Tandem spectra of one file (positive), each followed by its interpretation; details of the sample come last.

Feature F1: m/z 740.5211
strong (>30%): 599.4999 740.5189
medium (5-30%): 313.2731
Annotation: Level 3: PE 36:4 | C41H74NO8P | [M+H]+. Eluted at 390 s.

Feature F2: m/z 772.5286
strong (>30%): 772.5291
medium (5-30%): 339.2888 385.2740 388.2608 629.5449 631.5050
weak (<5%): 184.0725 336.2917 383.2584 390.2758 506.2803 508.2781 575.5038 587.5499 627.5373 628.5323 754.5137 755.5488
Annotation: Fragment formulas: 754.5137 C45H73NO6P+, 390.2758 C20H41NO4P+, 388.2608 C20H39NO4P+, 339.2888 C21H39O3+, 336.2917 C21H38NO2+, 184.0725 C5H15NO4P+. Ion formula C45H75NO7P+; adduct and structure open. Likely class: Glycerophospholipids. Eluted at 384 s.

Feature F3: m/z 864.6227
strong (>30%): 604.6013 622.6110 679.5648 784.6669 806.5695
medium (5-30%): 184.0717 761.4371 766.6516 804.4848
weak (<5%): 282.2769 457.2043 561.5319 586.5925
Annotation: Ion C46H90NO11S+, likely [M+H]+ of C46H89NO11S; structure open. Likely class: Sphingolipids. Eluted at 391 s.

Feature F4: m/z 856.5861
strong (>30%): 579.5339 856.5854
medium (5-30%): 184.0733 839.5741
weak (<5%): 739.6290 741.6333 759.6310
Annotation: Fragment formulas: 579.5339 C37H71O4+, 184.0733 C5H15NO4P+. Formula only (level 4): ion C43H87NO13P+; adduct uncertain. Eluted at 366 s.

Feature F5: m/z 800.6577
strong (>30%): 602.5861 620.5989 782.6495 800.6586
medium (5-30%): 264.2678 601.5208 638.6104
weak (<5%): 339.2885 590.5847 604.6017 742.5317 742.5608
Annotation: Fragment formulas: 782.6495 C46H88NO8+, 638.6104 C40H80NO4+, 620.5989 C40H78NO3+, 602.5861 C40H76NO2+, 590.5847 C39H76NO2+, 264.2678 C18H34N+. Ion formula C46H90NO9+; adduct and structure open. Likely class: Fatty Acyls. Eluted at 396 s.

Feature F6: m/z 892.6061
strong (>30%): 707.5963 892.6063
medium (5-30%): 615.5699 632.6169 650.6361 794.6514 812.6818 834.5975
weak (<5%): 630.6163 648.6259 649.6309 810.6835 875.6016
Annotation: Main product ions: 834.5975 C48H85NO8P+, 615.5699 C41H75O3+. Level 3: PS 44:6 | C50H86NO10P | [M+H]+. Eluted at 392 s.

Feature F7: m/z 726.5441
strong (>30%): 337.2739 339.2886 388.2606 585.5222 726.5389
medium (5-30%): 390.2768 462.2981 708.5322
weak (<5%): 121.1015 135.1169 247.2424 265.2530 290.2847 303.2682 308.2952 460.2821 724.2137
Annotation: Ion C41H77NO7P+, likely [M+H]+ of C41H76NO7P; structure open. Likely class: Glycerophospholipids. Eluted at 416 s.

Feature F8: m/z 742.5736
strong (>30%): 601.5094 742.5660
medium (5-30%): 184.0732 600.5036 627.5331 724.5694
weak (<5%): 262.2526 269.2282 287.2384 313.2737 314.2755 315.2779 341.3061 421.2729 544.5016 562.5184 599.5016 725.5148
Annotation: Level 3: PC O-34:3 | C42H80NO7P | [M+H]+. Eluted at 384 s.

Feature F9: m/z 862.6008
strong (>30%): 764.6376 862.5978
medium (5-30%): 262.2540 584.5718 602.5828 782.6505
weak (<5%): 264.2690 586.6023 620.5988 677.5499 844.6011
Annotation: Lipid SHexCer 40:2;O2 (C46H87NO11S, [M+H]+); chains and positions are not fixed. Eluted at 373 s.

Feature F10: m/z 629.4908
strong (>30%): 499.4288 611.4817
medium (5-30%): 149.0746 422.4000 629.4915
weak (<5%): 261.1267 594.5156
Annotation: Ion C35H69N2O5S+, likely [M+H]+ of C35H68N2O5S; structure open. Eluted at 395 s.
Structure candidates for C35H68N2O5S [M+H]+, most likely first: 0.11 CCCCCCCCCCCCCCCCCCCCCCCC(=O)SCCNC(=O)CCNC(=O)C(O)C(C)(C)CO (in silico) | 0.89 other

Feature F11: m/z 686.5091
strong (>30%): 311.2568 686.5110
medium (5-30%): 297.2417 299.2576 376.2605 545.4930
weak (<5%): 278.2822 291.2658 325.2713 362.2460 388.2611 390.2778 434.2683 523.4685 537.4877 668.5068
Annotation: Ion C38H73NO7P+, likely [M+H]+ of C38H72NO7P; structure open. Likely class: Glycerophospholipids. Eluted at 390 s.

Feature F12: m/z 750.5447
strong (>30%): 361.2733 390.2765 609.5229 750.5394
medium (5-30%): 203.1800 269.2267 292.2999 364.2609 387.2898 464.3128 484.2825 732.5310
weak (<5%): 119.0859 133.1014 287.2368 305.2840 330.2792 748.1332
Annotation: Fragments: 390.2765 C20H41NO4P+, 361.2733 C23H37O3+. Ion C43H77NO7P+, likely [M+H]+ of C43H76NO7P; structure open. Likely class: Glycerophospholipids. Eluted at 414 s.

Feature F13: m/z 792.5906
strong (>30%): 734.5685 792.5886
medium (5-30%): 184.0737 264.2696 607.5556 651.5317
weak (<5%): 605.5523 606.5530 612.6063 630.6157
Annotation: Fragments: 264.2696 C18H34N+, 184.0737 C5H15NO4P+. Lipid: PC O-38:6 (C46H82NO7P, [M+H]+). Sum composition; the individual chains are not resolved. Eluted at 403 s.

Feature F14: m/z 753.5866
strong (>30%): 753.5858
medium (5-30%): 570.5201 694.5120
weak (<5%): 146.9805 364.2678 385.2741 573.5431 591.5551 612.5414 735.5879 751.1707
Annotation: Lipid SM 36:1;O2 (C41H83N2O6P, [M+Na]+); chains and positions are not fixed. Eluted at 401 s.

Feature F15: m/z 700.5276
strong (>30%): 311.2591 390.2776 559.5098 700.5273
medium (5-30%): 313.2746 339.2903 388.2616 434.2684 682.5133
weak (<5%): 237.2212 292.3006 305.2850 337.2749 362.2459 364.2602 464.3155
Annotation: Ion C39H75NO7P+, likely [M+H]+ of C39H74NO7P; structure open. Likely class: Glycerophospholipids. Eluted at 407 s.

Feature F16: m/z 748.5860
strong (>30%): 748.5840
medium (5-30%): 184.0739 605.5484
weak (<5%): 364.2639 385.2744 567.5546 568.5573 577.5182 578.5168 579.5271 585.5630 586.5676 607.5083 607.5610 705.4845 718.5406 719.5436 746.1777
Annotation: Peaks explained: 605.5484 C39H73O4+, 585.5630 C40H73O2+, 577.5182 C37H69O4+, 184.0739 C5H15NO4P+. Formula only (level 4): ion C41H83NO8P+; adduct uncertain. Eluted at 413 s.

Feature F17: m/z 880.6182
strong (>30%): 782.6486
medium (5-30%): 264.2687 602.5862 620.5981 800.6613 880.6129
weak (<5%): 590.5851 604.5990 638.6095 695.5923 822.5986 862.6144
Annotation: Peaks explained: 800.6613 C46H90NO9+, 782.6486 C46H88NO8+. Ion C46H90NO12S+, likely [M+H]+ of C46H89NO12S; structure open. Likely class: Sphingolipids. Eluted at 399 s.

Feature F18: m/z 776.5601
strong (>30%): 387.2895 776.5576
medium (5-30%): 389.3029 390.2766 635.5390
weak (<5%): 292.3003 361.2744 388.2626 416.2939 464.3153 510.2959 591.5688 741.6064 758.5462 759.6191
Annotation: Peaks explained: 510.2959 C27H45NO6P+, 390.2766 C20H41NO4P+, 387.2895 C25H39O3+. Ion C45H79NO7P+, likely [M+H]+ of C45H78NO7P; structure open. Likely class: Glycerophospholipids. Eluted at 419 s.

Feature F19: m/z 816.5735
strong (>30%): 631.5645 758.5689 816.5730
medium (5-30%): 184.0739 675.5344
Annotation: Fragments: 758.5689 C42H81NO8P+, 675.5344 C38H76O7P+, 631.5645 C41H75O4+. Fragments are those of a phosphatidylserine. Mass fits PS 38:2, C44H82NO10P, as [M+H]+. Eluted at 388 s.

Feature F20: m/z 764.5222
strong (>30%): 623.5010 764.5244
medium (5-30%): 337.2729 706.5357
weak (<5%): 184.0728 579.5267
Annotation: Fragments are those of a phosphatidylethanolamine. Mass fits PE 38:6, C43H74NO8P, as [M+H]+. Sum composition; the individual chains are not resolved. Eluted at 367 s.

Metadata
Organism: Mus musculus
Study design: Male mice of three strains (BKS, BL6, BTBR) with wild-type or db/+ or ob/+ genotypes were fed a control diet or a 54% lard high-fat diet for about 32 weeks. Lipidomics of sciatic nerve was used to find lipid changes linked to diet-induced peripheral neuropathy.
Treatment: control diet
Genotype: wild type
Method: QTOF positive mode
Material: sciatic nerve
Strain: BKS (C57BLKS/J)
Time: 36 weeks of age
Title: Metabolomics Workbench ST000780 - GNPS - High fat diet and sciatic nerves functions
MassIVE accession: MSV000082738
